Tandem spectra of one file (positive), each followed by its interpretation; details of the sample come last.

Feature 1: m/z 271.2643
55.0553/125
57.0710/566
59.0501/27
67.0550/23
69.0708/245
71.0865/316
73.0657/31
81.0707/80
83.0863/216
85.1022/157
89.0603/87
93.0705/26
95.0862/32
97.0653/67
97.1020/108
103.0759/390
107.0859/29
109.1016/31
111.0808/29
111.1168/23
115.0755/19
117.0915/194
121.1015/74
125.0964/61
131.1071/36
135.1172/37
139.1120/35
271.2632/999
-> Ion C17H35O2+, likely [M+H]+ of C17H34O2; structure open. Class: Fatty Acyls. Confidence 0.99. Retention 1994 s.
Ranked candidates for C17H34O2 [M+H]+: 0.38 Methyl hexadecanoate, CCCCCCCCCCCCCCCC(=O)OC | 0.62 something else

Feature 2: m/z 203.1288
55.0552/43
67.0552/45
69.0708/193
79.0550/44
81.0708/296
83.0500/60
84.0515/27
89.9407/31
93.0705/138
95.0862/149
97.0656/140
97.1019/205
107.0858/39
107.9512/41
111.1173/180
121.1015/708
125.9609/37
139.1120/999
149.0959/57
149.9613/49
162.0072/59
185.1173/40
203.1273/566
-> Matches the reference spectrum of Sebacic acid. Formula C10H18O4, ion [M+H]+, structure O=C(O)CCCCCCCCC(=O)O. Lipid shorthand: FA 10:1;O2. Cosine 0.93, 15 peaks. Retention 1969 s.

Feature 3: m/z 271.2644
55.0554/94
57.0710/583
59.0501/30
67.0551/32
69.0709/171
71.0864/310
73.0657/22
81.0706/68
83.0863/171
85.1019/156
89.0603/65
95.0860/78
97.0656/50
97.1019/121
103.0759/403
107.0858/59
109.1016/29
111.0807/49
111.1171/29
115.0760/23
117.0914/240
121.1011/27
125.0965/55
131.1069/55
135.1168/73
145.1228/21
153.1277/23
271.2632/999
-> Ion C17H35O2+, likely [M+H]+ of C17H34O2; structure open. Confidence 0.99. Retention 1998 s.
Ranked candidates for C17H34O2 [M+H]+: 0.38 Methyl hexadecanoate, CCCCCCCCCCCCCCCC(=O)OC | 0.62 something else

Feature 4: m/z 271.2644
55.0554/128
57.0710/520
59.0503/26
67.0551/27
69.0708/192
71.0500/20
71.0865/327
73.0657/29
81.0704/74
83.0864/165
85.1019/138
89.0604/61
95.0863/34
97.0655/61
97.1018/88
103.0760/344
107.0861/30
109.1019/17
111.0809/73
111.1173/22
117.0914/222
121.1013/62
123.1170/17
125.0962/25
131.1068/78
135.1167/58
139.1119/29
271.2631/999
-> Ion C17H35O2+, likely [M+H]+ of C17H34O2; structure open. Confidence 0.99. Retention 2001 s.
Ranked candidates for C17H34O2 [M+H]+: 0.38 Methyl hexadecanoate, CCCCCCCCCCCCCCCC(=O)OC | 0.62 something else

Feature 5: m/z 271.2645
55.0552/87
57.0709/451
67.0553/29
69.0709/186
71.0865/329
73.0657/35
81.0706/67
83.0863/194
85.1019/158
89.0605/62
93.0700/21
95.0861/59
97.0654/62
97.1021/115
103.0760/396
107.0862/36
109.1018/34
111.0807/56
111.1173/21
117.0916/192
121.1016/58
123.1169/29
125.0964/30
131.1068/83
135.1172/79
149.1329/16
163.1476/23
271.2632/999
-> Ion C17H35O2+, likely [M+H]+ of C17H34O2; structure open. Confidence 0.99. Retention 1997 s.
Ranked candidates for C17H34O2 [M+H]+: 0.38 Methyl hexadecanoate, CCCCCCCCCCCCCCCC(=O)OC | 0.62 something else

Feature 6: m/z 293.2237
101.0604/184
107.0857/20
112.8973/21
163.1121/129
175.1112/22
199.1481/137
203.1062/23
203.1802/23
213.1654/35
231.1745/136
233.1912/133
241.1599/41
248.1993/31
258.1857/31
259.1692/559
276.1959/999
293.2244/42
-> No annotation. Retention 1991 s.

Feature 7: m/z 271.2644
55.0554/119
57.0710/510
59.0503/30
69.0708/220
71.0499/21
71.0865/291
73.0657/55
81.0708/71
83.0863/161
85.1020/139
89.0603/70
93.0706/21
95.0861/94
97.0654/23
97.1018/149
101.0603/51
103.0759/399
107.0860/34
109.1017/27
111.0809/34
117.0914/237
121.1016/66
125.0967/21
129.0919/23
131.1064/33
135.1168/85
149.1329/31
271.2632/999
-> Ion C17H35O2+, likely [M+H]+ of C17H34O2; structure open. Confidence 0.99. Retention 1962 s.
Ranked candidates for C17H34O2 [M+H]+: 0.38 Methyl hexadecanoate, CCCCCCCCCCCCCCCC(=O)OC | 0.62 something else

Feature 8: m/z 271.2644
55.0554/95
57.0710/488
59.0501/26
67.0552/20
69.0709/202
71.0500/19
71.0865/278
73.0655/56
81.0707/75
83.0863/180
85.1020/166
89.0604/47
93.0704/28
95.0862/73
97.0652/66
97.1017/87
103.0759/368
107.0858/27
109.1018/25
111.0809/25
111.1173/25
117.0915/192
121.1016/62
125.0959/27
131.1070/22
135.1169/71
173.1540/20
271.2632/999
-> Ion C17H35O2+, likely [M+H]+ of C17H34O2; structure open. Confidence 0.99. Retention 1978 s.
Ranked candidates for C17H34O2 [M+H]+: 0.38 Methyl hexadecanoate, CCCCCCCCCCCCCCCC(=O)OC | 0.62 something else

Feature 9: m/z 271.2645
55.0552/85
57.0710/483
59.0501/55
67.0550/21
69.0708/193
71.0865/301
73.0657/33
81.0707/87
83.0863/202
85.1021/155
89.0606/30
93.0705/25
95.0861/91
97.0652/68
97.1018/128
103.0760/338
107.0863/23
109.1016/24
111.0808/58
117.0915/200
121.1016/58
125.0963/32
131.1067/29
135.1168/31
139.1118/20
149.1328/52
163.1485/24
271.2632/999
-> Ion C17H35O2+, likely [M+H]+ of C17H34O2; structure open. Confidence 0.99. Retention 1989 s.
Ranked candidates for C17H34O2 [M+H]+: 0.38 Methyl hexadecanoate, CCCCCCCCCCCCCCCC(=O)OC | 0.62 something else

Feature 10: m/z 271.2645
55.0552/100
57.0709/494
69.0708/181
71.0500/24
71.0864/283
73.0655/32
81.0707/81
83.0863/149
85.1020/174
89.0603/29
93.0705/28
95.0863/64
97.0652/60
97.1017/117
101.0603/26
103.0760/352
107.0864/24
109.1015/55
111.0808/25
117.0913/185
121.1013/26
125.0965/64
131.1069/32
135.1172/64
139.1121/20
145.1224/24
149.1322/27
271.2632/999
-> Ion C17H35O2+, likely [M+H]+ of C17H34O2; structure open. Confidence 0.99. Retention 1963 s.
Ranked candidates for C17H34O2 [M+H]+: 0.38 Methyl hexadecanoate, CCCCCCCCCCCCCCCC(=O)OC | 0.62 something else

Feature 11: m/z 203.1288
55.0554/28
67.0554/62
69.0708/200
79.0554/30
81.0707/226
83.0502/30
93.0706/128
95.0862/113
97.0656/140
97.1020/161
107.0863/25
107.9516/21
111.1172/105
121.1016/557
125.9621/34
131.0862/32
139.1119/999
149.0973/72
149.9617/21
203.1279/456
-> [M+H]+, C10H18O4, O=C(O)CCCCCCCCC(=O)O, Sebacic acid [level 2] Lipid shorthand: FA 10:1;O2. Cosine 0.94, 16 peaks. Retention 1967 s.

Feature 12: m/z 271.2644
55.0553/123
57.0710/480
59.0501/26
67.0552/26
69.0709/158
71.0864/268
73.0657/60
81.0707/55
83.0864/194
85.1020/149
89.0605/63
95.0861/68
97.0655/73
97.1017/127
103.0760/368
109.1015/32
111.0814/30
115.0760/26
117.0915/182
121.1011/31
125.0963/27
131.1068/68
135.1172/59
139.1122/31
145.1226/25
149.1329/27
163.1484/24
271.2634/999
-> Ion C17H35O2+, likely [M+H]+ of C17H34O2; structure open. Confidence 0.99. Retention 1988 s.
Ranked candidates for C17H34O2 [M+H]+: 0.38 Methyl hexadecanoate, CCCCCCCCCCCCCCCC(=O)OC | 0.62 something else

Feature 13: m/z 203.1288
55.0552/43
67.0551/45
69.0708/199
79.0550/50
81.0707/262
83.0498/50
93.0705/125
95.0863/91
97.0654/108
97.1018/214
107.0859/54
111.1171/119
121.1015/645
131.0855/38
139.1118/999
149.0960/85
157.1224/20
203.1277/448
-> [M+H]+ of Sebacic acid (C10H18O4); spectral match. O=C(O)CCCCCCCCC(=O)O. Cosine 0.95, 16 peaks. Retention 1962 s.

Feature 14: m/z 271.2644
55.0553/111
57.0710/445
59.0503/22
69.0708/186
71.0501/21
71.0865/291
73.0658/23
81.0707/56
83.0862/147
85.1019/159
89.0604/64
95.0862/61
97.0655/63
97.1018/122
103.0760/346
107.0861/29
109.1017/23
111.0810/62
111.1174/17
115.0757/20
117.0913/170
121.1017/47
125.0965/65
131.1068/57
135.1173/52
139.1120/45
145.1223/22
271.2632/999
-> Ion C17H35O2+, likely [M+H]+ of C17H34O2; structure open. Confidence 0.99. Retention 1965 s.
Ranked candidates for C17H34O2 [M+H]+: 0.38 Methyl hexadecanoate, CCCCCCCCCCCCCCCC(=O)OC | 0.62 something else

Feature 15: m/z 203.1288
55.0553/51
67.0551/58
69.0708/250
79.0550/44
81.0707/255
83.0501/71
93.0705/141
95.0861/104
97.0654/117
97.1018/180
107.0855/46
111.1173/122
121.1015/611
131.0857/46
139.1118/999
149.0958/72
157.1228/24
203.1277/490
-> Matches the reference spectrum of Sebacic acid. Formula C10H18O4, ion [M+H]+, structure O=C(O)CCCCCCCCC(=O)O. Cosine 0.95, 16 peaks. Retention 1964 s.

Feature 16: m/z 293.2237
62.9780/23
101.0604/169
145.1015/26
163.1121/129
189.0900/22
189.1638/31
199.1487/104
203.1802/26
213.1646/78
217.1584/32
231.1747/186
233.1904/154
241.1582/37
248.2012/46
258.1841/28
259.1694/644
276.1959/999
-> Unknown. Retention 1989 s.

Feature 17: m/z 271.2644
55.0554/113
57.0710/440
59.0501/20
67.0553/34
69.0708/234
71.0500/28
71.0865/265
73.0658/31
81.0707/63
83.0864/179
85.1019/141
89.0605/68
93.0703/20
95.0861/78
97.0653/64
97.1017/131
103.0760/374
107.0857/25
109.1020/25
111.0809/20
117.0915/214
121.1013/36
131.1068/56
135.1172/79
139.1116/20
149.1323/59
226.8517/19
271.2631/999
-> Ion C17H35O2+, likely [M+H]+ of C17H34O2; structure open. Confidence 0.99. Retention 1986 s.
Ranked candidates for C17H34O2 [M+H]+: 0.38 Methyl hexadecanoate, CCCCCCCCCCCCCCCC(=O)OC | 0.62 something else

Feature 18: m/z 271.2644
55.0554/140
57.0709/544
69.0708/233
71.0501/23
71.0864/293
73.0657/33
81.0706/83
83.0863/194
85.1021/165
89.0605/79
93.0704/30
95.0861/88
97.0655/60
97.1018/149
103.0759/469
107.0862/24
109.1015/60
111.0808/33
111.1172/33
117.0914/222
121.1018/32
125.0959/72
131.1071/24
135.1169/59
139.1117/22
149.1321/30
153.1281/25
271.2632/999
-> Ion C17H35O2+, likely [M+H]+ of C17H34O2; structure open. Confidence 0.99. Retention 1992 s.
Ranked candidates for C17H34O2 [M+H]+: 0.38 Methyl hexadecanoate, CCCCCCCCCCCCCCCC(=O)OC | 0.62 something else

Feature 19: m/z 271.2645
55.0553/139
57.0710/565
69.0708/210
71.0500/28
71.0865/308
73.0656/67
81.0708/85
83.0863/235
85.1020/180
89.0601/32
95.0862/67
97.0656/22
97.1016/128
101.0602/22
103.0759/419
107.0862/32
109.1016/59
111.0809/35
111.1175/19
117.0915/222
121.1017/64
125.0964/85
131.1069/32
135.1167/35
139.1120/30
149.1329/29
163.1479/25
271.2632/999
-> Ion C17H35O2+, likely [M+H]+ of C17H34O2; structure open. Confidence 0.99. Retention 1972 s.
Ranked candidates for C17H34O2 [M+H]+: 0.38 Methyl hexadecanoate, CCCCCCCCCCCCCCCC(=O)OC | 0.62 something else

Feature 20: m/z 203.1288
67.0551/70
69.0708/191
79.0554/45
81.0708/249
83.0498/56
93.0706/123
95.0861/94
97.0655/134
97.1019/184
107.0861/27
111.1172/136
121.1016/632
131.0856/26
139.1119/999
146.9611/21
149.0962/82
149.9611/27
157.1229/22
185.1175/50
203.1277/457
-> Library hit: Sebacic acid; C10H18O4; [M+H]+; O=C(O)CCCCCCCCC(=O)O. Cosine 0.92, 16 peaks. Retention 1965 s.

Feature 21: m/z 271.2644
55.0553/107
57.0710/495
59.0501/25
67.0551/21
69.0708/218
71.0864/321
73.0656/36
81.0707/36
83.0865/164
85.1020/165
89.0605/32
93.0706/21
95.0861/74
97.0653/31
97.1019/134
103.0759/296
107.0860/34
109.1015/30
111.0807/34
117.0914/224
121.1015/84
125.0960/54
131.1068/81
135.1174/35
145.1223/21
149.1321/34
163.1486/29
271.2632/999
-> Ion C17H35O2+, likely [M+H]+ of C17H34O2; structure open. Class: Fatty Acyls. Confidence 0.99. Retention 1968 s.
Ranked candidates for C17H34O2 [M+H]+: 0.38 Methyl hexadecanoate, CCCCCCCCCCCCCCCC(=O)OC | 0.62 something else

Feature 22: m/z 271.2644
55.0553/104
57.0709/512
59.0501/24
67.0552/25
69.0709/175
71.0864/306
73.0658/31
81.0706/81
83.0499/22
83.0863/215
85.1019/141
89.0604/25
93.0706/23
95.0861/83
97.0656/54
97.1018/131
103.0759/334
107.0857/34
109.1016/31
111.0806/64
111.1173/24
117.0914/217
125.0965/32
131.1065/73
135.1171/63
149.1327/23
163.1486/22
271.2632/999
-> Ion C17H35O2+, likely [M+H]+ of C17H34O2; structure open. Confidence 0.99. Retention 2000 s.
Ranked candidates for C17H34O2 [M+H]+: 0.38 Methyl hexadecanoate, CCCCCCCCCCCCCCCC(=O)OC | 0.62 something else

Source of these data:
Sample origin: Streptomyces coelicolor
Acquired on: Diones UltiMate 3000
Preparation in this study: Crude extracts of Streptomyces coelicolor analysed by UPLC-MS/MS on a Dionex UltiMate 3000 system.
Data set: Streptomyces data August 2019
Keywords: Streptomyces
